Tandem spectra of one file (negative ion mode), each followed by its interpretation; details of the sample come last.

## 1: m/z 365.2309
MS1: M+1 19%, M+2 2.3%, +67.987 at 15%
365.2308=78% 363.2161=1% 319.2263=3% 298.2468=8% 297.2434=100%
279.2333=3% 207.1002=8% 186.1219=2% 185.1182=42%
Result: The ion is C19H34NaO5-. Class: Fatty Acyls. Another ion of the same compound would help confirm this. tR 815 s. Collision energy 30.
Assigned peaks: 365.2308: precursor | 297.2434: C18H33O3- | 207.1002: C10H16NaO3- | 185.1182: C10H17O3-

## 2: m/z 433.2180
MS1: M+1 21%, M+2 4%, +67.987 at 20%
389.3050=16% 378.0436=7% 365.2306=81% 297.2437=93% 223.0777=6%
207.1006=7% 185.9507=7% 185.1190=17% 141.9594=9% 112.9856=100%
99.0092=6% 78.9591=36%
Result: Unknown. tR 817 s. Collision energy 30.

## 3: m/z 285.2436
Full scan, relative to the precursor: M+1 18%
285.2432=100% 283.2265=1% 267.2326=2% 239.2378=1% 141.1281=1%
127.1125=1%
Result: The ion is C17H33O3-. tR 817 s. Collision energy 30.
Assigned peaks: 285.2432: precursor | 267.2326: C17H31O2- | 239.2378: C16H31O- | 141.1281: C9H17O- | 127.1125: C8H15O-

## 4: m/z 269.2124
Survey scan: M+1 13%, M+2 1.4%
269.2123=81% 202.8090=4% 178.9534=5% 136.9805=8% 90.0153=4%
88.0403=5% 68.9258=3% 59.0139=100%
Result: The ion is C16H29O3-. tR 825 s. Collision energy 30.
Assigned peaks: 269.2123: precursor | 59.0139: C2H3O2-

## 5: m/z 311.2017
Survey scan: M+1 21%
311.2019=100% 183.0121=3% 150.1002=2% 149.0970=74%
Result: C21H27O2-; most likely C21H28O2 as [M-H]-. No structure assigned. Class: Benzene and substituted derivatives. tR 829 s. Collision energy 30.
Candidates for C21H28O2 [M-H]-, with the chance of each: 4-tert-butyl-2-[(5-tert-butyl-2-hydroxyphenyl)methyl]phenol, CC(C)(C)c1ccc(O)c(Cc2cc(C(C)(C)C)ccc2O)c1: 0.13 | Cc1ccc(C(C)C)c(O)c1Cc1c(C)ccc(C(C)C)c1O: 0.09 | 2-tert-butyl-6-[(3-tert-butyl-2-hydroxyphenyl)methyl]phenol, CC(C)(C)c1cccc(Cc2cccc(C(C)(C)C)c2O)c1O: 0.05 | 4-butan-2-yl-2-[(5-butan-2-yl-2-hydroxyphenyl)methyl]phenol, CCC(C)c1ccc(O)c(Cc2cc(C(C)CC)ccc2O)c1: 0.04 | Cc1cc(Cc2cc(C)c(C(C)C)cc2O)c(O)cc1C(C)C: 0.03 | other: 0.66
Assigned peaks: 311.2019: precursor | 149.0970: C10H13O-

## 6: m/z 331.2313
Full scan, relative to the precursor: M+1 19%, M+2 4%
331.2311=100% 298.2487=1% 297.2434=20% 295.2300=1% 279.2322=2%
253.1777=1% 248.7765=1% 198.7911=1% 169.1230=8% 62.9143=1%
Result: C18H35O3S-; most likely C18H36O3S as [M-H]-. No structure assigned. tR 829 s. Collision energy 30.
Assigned peaks: 331.2311: precursor | 297.2434: C18H33O3- | 279.2322: C18H31O2- | 169.1230: C10H17O2-

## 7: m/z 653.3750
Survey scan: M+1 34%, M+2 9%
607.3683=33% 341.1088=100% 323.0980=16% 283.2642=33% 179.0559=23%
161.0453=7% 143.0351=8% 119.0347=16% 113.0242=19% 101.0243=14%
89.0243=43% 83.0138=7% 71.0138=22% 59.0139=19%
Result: The ion is C31H57O14-. tR 830 s. Collision energy 30.
Assigned peaks: 607.3683: C30H55O12- | 341.1088: C12H21O11- | 323.0980: C12H19O10- | 283.2642: C18H35O2- | 179.0559: C6H11O6- | 161.0453: C6H9O5- | 143.0351: C6H7O4- | 119.0347: C4H7O4- | 113.0242: C5H5O3- | 101.0243: C4H5O3- | 89.0243: C3H5O3- | 83.0138: C4H3O2- | 71.0138: C3H3O2- | 59.0139: C2H3O2-

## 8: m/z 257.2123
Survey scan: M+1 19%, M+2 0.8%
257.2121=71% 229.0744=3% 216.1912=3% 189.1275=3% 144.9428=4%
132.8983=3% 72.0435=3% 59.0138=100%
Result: C15H29O3-; most likely C15H30O3 as [M-H]-. No structure assigned. tR 830 s. Collision energy 30.
Candidates for C15H30O3 [M-H]-, with the chance of each: Pentadecanoic acid, 3-hydroxy-, (S)-, CCCCCCCCCCCCC(O)CC(=O)O: 0.42 | 3-hydroxy-3,7,11-trimethyldodecanoic acid, CC(C)CCCC(C)CCCC(C)(O)CC(=O)O: 0.17 | other: 0.41
Assigned peaks: 257.2121: precursor | 59.0138: C2H3O2-

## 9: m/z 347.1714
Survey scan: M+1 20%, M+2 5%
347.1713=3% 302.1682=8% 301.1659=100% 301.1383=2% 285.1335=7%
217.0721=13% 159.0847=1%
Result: Formula only (level 4): ion C16H27O8-; adduct uncertain. tR 831 s. Collision energy 30.
Assigned peaks: 347.1713: precursor | 301.1659: C15H25O6- | 285.1335: C14H21O6- | 217.0721: C9H13O6-

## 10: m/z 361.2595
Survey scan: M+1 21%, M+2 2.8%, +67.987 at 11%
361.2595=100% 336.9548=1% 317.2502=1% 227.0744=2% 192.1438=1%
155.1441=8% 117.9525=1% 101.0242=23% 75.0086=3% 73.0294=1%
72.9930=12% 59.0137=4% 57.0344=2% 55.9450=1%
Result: C19H37O6-; most likely C19H38O6 as [M-H]-. No structure assigned. tR 831 s. Collision energy 30.
Candidates for C19H38O6 [M-H]-, with the chance of each: 2-[2-[2-(2-undecoxyethoxy)ethoxy]ethoxy]acetic acid, CCCCCCCCCCCOCCOCCOCCOCC(=O)O: 0.15 | CCCCCCCCCCOCCCOCCOCCOCC(=O)O (in silico): 0.14 | other: 0.71
Assigned peaks: 361.2595: precursor | 155.1441: C10H19O- | 101.0242: C4H5O3- | 75.0086: C2H3O3- | 73.0294: C3H5O2- | 72.9930: C2HO3- | 59.0137: C2H3O2- | 57.0344: C3H5O-

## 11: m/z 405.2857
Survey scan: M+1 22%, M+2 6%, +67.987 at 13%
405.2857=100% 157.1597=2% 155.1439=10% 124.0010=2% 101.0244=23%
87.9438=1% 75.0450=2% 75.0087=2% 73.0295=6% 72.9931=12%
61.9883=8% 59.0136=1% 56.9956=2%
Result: The ion is C21H41O7-. Class: Carboxylic acids and derivatives. tR 832 s. Collision energy 30.
Assigned peaks: 405.2857: precursor | 157.1597: C10H21O- | 155.1439: C10H19O- | 101.0244: C4H5O3- | 75.0450: C3H7O2- | 75.0087: C2H3O3- | 73.0295: C3H5O2- | 72.9931: C2HO3- | 59.0136: C2H3O2-

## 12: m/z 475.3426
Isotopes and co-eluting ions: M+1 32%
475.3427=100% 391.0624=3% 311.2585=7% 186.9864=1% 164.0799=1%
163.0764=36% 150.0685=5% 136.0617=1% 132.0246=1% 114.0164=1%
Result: The ion is C29H47O5-. tR 834 s. Collision energy 30.
Assigned peaks: 475.3427: precursor | 311.2585: C19H35O3- | 163.0764: C10H11O2- | 150.0685: C9H10O2-•

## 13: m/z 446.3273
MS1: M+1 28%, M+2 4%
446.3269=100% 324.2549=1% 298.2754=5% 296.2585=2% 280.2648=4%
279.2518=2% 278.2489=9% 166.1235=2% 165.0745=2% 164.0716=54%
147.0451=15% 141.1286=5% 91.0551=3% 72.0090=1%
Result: C27H44NO4-; most likely C27H45NO4 as [M-H]-. No structure assigned. Class: Carboxylic acids and derivatives. tR 834 s. Collision energy 30.
Candidates for C27H45NO4 [M-H]-, with the chance of each: CCCCCCCCC(O)CCCCCCCCC(=O)NC(Cc1ccccc1)C(=O)O (in silico): 0.06 | CCCCCCC(O)CCCCCCCCCCC(=O)NC(Cc1ccccc1)C(=O)O (in silico): 0.04 | CCCCCCCC(O)CCCCCCCCCC(=O)NC(Cc1ccccc1)C(=O)O (in silico): 0.03 | other: 0.87
Assigned peaks: 446.3269: precursor | 298.2754: C18H36NO2- | 280.2648: C18H34NO- | 278.2489: C18H32NO- | 166.1235: C10H16NO- | 164.0716: C9H10NO2- | 147.0451: C9H7O2- | 141.1286: C9H17O- | 91.0551: C7H7-

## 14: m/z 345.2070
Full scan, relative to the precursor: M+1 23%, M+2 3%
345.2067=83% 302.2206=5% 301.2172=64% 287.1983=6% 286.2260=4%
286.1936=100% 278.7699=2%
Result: C21H29O4-; most likely C21H30O4 as [M-H]-. No structure assigned. Class: Prenol lipids. tR 834 s. Collision energy 30.
Candidates for C21H30O4 [M-H]-, with the chance of each: COc1c(O)c(C(C)C)cc2c1C1(C(=O)O)CCCC(C)(C)C1CC2: 0.13 | COc1c(C(C)C)cc2c(c1O)C1(C(=O)O)CCCC(C)(C)C1CC2: 0.07 | COC(=O)C12CCCC(C)(C)C1CCc1cc(C(C)C)c(O)c(O)c12: 0.07 | 12-Hydroxy-11-methoxy-8,11,13-abietatrien-20-oic acid, CCCc1cc2c(c(OC)c1O)C1(C(=O)O)CCCC(C)(C)C1CC2: 0.04 | other: 0.69
Assigned peaks: 345.2067: precursor | 301.2172: C20H29O2- | 286.1936: C19H26O2-•

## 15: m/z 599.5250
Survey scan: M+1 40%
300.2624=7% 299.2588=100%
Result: The ion is C36H71O6-. tR 836 s. Collision energy 30.
Assigned peaks: 299.2588: C18H35O3-

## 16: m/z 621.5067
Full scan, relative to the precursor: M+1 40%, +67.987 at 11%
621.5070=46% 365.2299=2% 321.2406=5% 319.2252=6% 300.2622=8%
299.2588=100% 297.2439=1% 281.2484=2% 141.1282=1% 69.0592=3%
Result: The ion is C36H70NaO6-. Another ion of the same compound would help confirm this. tR 836 s. Collision energy 30.
Assigned peaks: 621.5070: precursor | 321.2406: C18H34NaO3- | 319.2252: C18H32NaO3- | 299.2588: C18H35O3-

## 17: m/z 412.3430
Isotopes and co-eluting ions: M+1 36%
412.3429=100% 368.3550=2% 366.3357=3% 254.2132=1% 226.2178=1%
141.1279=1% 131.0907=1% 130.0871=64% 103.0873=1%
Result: C24H46NO4-; most likely C24H47NO4 as [M-H]-. No structure assigned. Class: Carboxylic acids and derivatives. tR 837 s. Collision energy 30.
Candidates for C24H47NO4 [M-H]-, with the chance of each: CCCCCCCCC(O)CCCCCCCCC(=O)NC(CC(C)C)C(=O)O (in silico): 0.10 | CCCCCCCCC(O)CCCCCCCCC(=O)NC(C(=O)O)C(C)CC (in silico): 0.05 | CCCCCCC(O)CCCCCCCCCCC(=O)NC(C(=O)O)C(C)CC (in silico): 0.03 | other: 0.82
Assigned peaks: 412.3429: precursor | 130.0871: C6H12NO2-

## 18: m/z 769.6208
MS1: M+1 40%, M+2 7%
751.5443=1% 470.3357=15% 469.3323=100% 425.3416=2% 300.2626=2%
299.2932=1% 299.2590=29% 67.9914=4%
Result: No annotation. tR 837 s. Collision energy 30.

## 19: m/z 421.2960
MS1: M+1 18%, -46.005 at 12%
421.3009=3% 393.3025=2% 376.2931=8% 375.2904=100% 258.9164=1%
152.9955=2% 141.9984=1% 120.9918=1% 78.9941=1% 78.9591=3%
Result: The ion is C25H41O5-. tR 838 s. Collision energy 30.
Assigned peaks: 375.2904: C24H39O3-

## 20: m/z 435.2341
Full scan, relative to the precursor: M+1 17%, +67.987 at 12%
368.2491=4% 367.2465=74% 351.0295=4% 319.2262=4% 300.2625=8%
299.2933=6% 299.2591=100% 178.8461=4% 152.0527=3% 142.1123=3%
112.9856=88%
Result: Unknown. tR 839 s. Collision energy 30.

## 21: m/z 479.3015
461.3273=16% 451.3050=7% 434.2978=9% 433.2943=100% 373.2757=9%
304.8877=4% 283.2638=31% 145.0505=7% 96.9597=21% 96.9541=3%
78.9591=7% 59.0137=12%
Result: The ion is C27H43O7-. tR 840 s. Collision energy 30.
Assigned peaks: 451.3050: C26H43O6- | 433.2943: C26H41O5- | 373.2757: C24H37O3- | 283.2638: C18H35O2- | 145.0505: C6H9O4- | 59.0137: C2H3O2-

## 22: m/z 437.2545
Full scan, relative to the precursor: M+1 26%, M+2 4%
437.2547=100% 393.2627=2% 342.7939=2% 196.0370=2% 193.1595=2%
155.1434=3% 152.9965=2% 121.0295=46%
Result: Ion formula probably C24H37O7-. tR 842 s. Collision energy 30.
Candidates for C24H38O7 [M-H]-, with the chance of each: 2-[2-[2-(2-decoxyethoxy)ethoxy]ethoxycarbonyl]benzoic acid, CCCCCCCCCCOCCOCCOCCOC(=O)c1ccccc1C(=O)O: 0.12 | CCCCCCCCCCOCCOCCOCCOC(=O)c1ccc(C(=O)O)cc1 (in silico): 0.05 | other: 0.83
Assigned peaks: 437.2547: precursor | 393.2627: C23H37O5- | 193.1595: C13H21O- | 155.1434: C10H19O- | 121.0295: C7H5O2-

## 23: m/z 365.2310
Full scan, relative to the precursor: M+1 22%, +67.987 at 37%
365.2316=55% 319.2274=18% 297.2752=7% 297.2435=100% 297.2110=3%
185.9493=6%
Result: The ion is C19H34NaO5-. Another ion of the same compound would help confirm this. tR 846 s. Collision energy 30.
Assigned peaks: 365.2316: precursor | 297.2435: C18H33O3-

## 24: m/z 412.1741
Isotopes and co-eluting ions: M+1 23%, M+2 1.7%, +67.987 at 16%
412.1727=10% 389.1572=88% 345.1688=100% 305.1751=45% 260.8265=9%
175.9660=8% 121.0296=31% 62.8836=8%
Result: Unassigned. tR 853 s. Collision energy 30.

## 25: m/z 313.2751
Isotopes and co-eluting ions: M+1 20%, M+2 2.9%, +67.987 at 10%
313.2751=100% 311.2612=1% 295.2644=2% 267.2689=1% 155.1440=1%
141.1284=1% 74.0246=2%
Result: The ion is C19H37O3-. Class: Fatty Acyls. tR 857 s. Collision energy 30.
Assigned peaks: 313.2751: precursor | 295.2644: C19H35O2- | 267.2689: C18H35O- | 155.1440: C10H19O- | 141.1284: C9H17O-

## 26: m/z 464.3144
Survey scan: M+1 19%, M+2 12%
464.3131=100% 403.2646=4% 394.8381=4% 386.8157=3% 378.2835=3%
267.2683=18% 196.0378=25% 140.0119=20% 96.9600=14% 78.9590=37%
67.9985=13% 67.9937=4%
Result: The ion is C23H47NO6P-. tR 858 s. Collision energy 30.
Assigned peaks: 464.3131: precursor | 267.2683: C18H35O- | 196.0378: C5H11NO5P- | 140.0119: C2H7NO4P- | 78.9590: O3P-

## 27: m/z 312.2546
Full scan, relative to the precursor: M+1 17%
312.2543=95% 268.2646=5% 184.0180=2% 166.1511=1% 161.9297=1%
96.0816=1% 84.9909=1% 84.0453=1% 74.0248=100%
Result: N-palmitoylglycine, CCCCCCCCCCCCCCCC(=O)NCC(=O)O or a close isomer (C18H35NO3, [M-H]-). tR 858 s. Collision energy 30.
Candidates for C18H35NO3 [M-H]-, with the chance of each: N-palmitoylglycine, CCCCCCCCCCCCCCCC(=O)NCC(=O)O: 0.94 | other: 0.06
Assigned peaks: 312.2543: precursor | 268.2646: C17H34NO- | 74.0248: C2H4NO2-

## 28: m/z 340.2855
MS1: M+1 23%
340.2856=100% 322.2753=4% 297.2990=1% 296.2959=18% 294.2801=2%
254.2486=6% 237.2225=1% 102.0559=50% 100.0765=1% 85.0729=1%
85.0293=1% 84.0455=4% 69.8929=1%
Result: The ion is C20H38NO3-. tR 860 s. Collision energy 30.
Assigned peaks: 340.2856: precursor | 322.2753: C20H36NO2- | 296.2959: C19H38NO- | 294.2801: C19H36NO- | 254.2486: C16H32NO- | 102.0559: C4H8NO2- | 84.0455: C4H6NO-

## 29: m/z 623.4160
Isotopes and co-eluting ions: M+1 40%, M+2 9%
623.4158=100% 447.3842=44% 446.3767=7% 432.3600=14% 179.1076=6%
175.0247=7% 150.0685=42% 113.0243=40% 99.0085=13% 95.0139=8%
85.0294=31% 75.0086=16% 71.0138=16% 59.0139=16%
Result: C35H59O9-; most likely C35H60O9 as [M-H]-. No structure assigned. Class: Prenol lipids. tR 866 s. Collision energy 30.
Assigned peaks: 623.4158: precursor | 447.3842: C29H51O3- | 446.3767: C29H50O3-• | 432.3600: C28H48O3-• | 179.1076: C11H15O2- | 175.0247: C6H7O6- | 150.0685: C9H10O2-• | 113.0243: C5H5O3- | 99.0085: C4H3O3- | 95.0139: C5H3O2- | 85.0294: C4H5O2- | 75.0086: C2H3O3- | 71.0138: C3H3O2- | 59.0139: C2H3O2-

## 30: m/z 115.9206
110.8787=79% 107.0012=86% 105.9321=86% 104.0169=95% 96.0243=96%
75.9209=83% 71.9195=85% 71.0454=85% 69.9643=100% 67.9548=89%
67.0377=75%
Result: Not annotated. tR 876 s. Collision energy 30.

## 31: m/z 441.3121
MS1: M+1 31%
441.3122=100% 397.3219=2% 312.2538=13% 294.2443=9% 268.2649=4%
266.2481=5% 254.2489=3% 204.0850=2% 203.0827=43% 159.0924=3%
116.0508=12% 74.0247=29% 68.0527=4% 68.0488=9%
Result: C16:0 N-Acyl Tryptophan, CCCCCCCCCCCCCCCC(=O)NC(Cc1c[nH]c2ccccc12)C(=O)O or a close isomer (C27H42N2O3, [M-H]-). Class: Carboxylic acids and derivatives. tR 880 s. Collision energy 30.
Candidates for C27H42N2O3 [M-H]-, with the chance of each: C16:0 N-Acyl Tryptophan, CCCCCCCCCCCCCCCC(=O)NC(Cc1c[nH]c2ccccc12)C(=O)O: 0.45 | other: 0.55
Assigned peaks: 441.3122: precursor | 397.3219: C26H41N2O- | 312.2538: C18H34NO3- | 294.2443: C18H32NO2- | 268.2649: C17H34NO- | 266.2481: C17H32NO- | 254.2489: C16H32NO- | 203.0827: C11H11N2O2- | 159.0924: C10H11N2- | 116.0508: C8H6N- | 74.0247: C2H4NO2-

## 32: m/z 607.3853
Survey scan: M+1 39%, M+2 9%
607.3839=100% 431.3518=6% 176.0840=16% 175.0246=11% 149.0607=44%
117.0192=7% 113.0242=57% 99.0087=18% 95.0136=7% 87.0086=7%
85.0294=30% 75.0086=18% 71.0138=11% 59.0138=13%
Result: C34H55O9-; most likely C34H56O9 as [M-H]-. No structure assigned. tR 885 s. Collision energy 30.
Assigned peaks: 607.3839: precursor | 431.3518: C28H47O3- | 176.0840: C11H12O2-• | 175.0246: C6H7O6- | 149.0607: C9H9O2- | 117.0192: C4H5O4- | 113.0242: C5H5O3- | 99.0087: C4H3O3- | 95.0136: C5H3O2- | 87.0086: C3H3O3- | 85.0294: C4H5O2- | 75.0086: C2H3O3- | 71.0138: C3H3O2- | 59.0138: C2H3O2-

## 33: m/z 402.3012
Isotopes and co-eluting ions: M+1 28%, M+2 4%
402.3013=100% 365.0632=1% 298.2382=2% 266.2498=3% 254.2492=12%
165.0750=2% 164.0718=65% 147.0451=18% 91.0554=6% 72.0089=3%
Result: Phe-C16:0, CCCCCCCCCCCCCCCC(=O)NC(Cc1ccccc1)C(=O)O or a close isomer (C25H41NO3, [M-H]-). tR 901 s. Collision energy 30.
Candidates for C25H41NO3 [M-H]-, with the chance of each: Phe-C16:0, CCCCCCCCCCCCCCCC(=O)NC(Cc1ccccc1)C(=O)O: 0.95 | other: 0.05
Assigned peaks: 402.3013: precursor | 254.2492: C16H32NO- | 164.0718: C9H10NO2- | 147.0451: C9H7O2- | 91.0554: C7H7- | 72.0089: C2H2NO2-

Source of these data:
Mass spectrometer: Thermo Scientific Q Exactive Plus
Repository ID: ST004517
